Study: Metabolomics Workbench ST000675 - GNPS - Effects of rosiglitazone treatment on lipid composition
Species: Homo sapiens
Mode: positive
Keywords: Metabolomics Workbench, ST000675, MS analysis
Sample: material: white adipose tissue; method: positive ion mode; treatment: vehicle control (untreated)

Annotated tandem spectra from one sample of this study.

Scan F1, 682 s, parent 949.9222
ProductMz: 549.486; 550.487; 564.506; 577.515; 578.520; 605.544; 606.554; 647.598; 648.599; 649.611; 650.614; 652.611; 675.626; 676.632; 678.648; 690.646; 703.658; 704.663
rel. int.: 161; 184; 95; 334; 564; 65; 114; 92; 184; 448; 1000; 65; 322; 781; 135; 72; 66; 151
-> Not annotated.

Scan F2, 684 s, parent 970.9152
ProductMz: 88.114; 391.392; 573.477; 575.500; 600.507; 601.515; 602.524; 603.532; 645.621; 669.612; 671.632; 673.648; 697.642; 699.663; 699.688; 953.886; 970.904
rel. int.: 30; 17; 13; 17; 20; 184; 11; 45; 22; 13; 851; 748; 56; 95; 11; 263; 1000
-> Tentative composition C63H120NO5+. This ion alone may not settle the call. Confidence 0.89.
Peak formulas, by exact mass: 601.515 C39H69O4+; 603.532 C39H71O4+; 671.632 C45H83O3+; 673.648 C45H85O3+; 699.663 C47H87O3+; 953.886 C63H117O5+ (loss of NH3)

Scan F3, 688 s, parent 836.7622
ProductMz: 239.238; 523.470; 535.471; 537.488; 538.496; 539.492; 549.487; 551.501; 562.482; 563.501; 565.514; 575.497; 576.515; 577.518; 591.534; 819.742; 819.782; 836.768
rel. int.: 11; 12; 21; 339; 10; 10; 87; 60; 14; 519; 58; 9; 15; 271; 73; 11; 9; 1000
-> Likely formula C52H98O6 ([M+NH4]+, ion C52H102NO6+). Confidence 1.00.
Peak formulas, by exact mass: 535.471 C34H63O4+; 537.488 C34H65O4+; 549.487 C35H65O4+; 551.501 C35H67O4+; 563.501 C36H67O4+; 565.514 C36H69O4+; 577.518 C37H69O4+; 591.534 C38H71O4+; 836.768 precursor

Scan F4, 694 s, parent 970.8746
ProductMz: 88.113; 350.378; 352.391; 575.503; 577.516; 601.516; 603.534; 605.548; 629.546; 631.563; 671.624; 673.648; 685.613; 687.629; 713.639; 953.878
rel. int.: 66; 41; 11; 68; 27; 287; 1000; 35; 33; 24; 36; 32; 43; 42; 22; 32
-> Likely formula C62H112O6 ([M+NH4]+, ion C62H116NO6+). Confidence 1.00.
Peak formulas, by exact mass: 350.378 C24H48N+; 575.503 C37H67O4+; 601.516 C39H69O4+; 603.534 C39H71O4+; 685.613 C45H81O4+; 687.629 C45H83O4+

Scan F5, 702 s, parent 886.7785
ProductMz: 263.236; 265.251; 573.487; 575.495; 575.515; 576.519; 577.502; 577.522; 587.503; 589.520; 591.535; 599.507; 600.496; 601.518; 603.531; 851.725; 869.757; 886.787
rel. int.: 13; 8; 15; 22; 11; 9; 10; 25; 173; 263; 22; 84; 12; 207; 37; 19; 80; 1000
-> Likely formula C56H100O6 ([M+NH4]+, ion C56H104NO6+). Confidence 0.98.
Peak formulas, by exact mass: 263.236 C18H31O+; 573.487 C37H65O4+; 577.522 C37H69O4+; 587.503 C38H67O4+; 589.520 C38H69O4+; 591.535 C38H71O4+; 599.507 C39H67O4+; 600.496 C38H66NO4+; 601.518 C39H69O4+; 603.531 C39H71O4+; 869.757 C56H101O6+ (loss of NH3); 886.787 precursor

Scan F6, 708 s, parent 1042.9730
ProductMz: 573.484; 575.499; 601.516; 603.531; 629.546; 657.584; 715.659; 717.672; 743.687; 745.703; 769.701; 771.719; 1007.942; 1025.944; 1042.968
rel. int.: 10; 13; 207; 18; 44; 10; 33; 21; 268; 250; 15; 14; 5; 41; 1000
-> Tentative composition C67H128NO6+.
Peak formulas, by exact mass: 575.499 C37H67O4+; 601.516 C39H69O4+; 603.531 C39H71O4+; 629.546 C41H73O4+; 715.659 C47H87O4+; 717.672 C47H89O4+; 743.687 C49H91O4+; 745.703 C49H93O4+; 769.701 C51H93O4+; 771.719 C51H95O4+; 1025.944 C67H125O6+ (loss of NH3); 1042.968 precursor

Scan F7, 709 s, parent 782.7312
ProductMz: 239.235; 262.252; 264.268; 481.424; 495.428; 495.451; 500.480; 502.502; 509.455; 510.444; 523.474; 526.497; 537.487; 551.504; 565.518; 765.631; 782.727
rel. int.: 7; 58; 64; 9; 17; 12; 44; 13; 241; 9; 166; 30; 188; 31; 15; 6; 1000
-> Ion formula C48H96NO6+; adduct and structure open. Confidence 1.00.
Peak formulas, by exact mass: 262.252 C18H32N+; 264.268 C18H34N+; 509.455 C32H61O4+; 523.474 C33H63O4+; 537.487 C34H65O4+; 551.504 C35H67O4+; 565.518 C36H69O4+; 782.727 precursor

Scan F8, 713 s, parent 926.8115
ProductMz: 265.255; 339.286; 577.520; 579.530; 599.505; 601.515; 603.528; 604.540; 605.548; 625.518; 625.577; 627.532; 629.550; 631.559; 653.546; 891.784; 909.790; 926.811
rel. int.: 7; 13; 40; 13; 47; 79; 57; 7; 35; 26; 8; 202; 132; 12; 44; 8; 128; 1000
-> Ion formula C59H108NO6+; adduct and structure open. Confidence 0.99.
Peak formulas, by exact mass: 339.286 C21H39O3+; 577.520 C37H69O4+; 579.530 C37H71O4+; 599.505 C39H67O4+; 601.515 C39H69O4+; 605.548 C39H73O4+; 625.518 C41H69O4+; 625.577 C39H77O5+; 627.532 C41H71O4+; 629.550 C41H73O4+; 653.546 C43H73O4+; 891.784 C59H103O5+ (loss of H2O + NH3); 909.790 C59H105O6+ (loss of NH3); 926.811 precursor

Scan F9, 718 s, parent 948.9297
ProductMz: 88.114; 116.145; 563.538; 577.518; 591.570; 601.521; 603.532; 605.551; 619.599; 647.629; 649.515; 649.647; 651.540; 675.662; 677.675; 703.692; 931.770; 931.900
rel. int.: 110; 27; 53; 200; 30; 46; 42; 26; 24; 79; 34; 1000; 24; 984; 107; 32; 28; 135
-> Ion formula C61H122NO5+; adduct and structure open. Likely class: Glycerolipids. Confidence 0.99.
Peak formulas, by exact mass: 563.538 C37H71O3+; 647.629 C43H83O3+; 649.647 C43H85O3+; 675.662 C45H87O3+; 677.675 C45H89O3+; 931.900 C61H119O5+ (loss of NH3)

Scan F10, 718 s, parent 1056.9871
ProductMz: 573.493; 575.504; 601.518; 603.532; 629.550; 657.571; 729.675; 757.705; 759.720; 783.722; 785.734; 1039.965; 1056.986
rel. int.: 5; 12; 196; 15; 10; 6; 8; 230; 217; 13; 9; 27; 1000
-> Tentative composition C68H130NO6+.
Peak formulas, by exact mass: 601.518 C39H69O4+; 603.532 C39H71O4+; 629.550 C41H73O4+; 757.705 C50H93O4+; 759.720 C50H95O4+; 783.722 C52H95O4+; 1039.965 C68H127O6+ (loss of NH3); 1056.986 precursor

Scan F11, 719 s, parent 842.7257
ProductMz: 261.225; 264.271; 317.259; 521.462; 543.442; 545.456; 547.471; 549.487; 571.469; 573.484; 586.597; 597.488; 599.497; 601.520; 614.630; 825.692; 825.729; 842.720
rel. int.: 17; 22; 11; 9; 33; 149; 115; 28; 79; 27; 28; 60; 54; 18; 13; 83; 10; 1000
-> Ion formula C53H96NO6+; adduct and structure open. Confidence 1.00.
Peak formulas, by exact mass: 264.271 C18H34N+; 521.462 C33H61O4+; 543.442 C35H59O4+; 545.456 C35H61O4+; 547.471 C35H63O4+; 549.487 C35H65O4+; 571.469 C37H63O4+; 573.484 C37H65O4+; 586.597 C40H76NO+; 597.488 C39H65O4+; 601.520 C39H69O4+; 614.630 C42H80NO+; 825.692 C53H93O6+ (loss of NH3); 842.720 precursor

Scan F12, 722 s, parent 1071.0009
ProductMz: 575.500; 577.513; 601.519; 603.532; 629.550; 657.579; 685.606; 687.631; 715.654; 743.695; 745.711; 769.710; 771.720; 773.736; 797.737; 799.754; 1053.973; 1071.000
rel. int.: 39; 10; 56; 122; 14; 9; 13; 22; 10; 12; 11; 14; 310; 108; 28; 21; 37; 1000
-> Tentative composition C69H132NO6+.
Peak formulas, by exact mass: 601.519 C39H69O4+; 603.532 C39H71O4+; 629.550 C41H73O4+; 687.631 C45H83O4+; 769.710 C51H93O4+; 771.720 C51H95O4+; 773.736 C51H97O4+; 797.737 C53H97O4+; 799.754 C53H99O4+; 1053.973 C69H129O6+ (loss of NH3); 1071.000 precursor
